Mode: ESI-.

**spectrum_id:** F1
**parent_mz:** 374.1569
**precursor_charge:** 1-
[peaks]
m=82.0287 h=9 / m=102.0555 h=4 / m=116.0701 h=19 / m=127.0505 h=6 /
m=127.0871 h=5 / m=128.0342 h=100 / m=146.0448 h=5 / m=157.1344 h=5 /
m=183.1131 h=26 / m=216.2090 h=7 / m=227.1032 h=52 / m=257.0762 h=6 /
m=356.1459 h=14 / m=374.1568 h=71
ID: The ion is C15H24N3O8-. (p = 1.00). It comes off at 1.9 min. Collision energy 40.

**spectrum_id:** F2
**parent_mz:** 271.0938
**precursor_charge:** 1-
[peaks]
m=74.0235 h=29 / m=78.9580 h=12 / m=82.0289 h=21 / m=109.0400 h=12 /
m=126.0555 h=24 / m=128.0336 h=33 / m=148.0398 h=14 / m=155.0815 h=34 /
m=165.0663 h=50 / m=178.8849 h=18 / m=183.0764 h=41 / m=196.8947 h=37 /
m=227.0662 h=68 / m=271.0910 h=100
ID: The ion is C11H15N2O6-. Another ion of the same compound would help confirm this. (p = 0.91). It comes off at 1.9 min. Collision energy 40.

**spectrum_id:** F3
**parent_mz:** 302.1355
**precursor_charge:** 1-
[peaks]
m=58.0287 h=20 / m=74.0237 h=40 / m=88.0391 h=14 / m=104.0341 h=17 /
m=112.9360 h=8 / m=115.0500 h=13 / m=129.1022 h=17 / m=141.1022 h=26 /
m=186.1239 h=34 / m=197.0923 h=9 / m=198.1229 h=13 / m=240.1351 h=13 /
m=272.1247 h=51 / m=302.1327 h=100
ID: C12H20N3O6-; most likely C12H21N3O6 as [M-H]-. No structure assigned. (p = 0.97). It comes off at 2.0 min. Collision energy 40.

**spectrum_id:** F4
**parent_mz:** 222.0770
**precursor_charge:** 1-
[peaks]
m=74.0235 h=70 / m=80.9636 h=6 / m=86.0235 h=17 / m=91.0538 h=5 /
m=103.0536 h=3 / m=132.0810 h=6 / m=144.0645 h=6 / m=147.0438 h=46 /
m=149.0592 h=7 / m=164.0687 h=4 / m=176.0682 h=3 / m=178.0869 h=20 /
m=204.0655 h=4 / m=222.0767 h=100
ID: The ion is C11H12NO4-. (p = 1.00). It comes off at 2.0 min. Collision energy 40.

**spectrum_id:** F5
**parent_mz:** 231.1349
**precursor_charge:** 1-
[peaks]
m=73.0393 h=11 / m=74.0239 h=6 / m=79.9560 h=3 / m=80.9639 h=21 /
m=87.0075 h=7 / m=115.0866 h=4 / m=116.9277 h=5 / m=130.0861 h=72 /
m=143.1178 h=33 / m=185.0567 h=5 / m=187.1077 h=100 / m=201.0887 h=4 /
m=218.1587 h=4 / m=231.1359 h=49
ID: C10H19N2O4-; most likely C10H20N2O4 as [M-H]-. No structure assigned. (p = 0.97). It comes off at 2.0 min. Collision energy 40.
Ranked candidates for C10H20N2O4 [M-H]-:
- Threonylleucine, CC(C)CC(NC(=O)C(N)C(C)O)C(=O)O: 0.30
- Thr-Ile, CCC(C)C(NC(=O)C(N)C(C)O)C(=O)O: 0.20
- other: 0.50
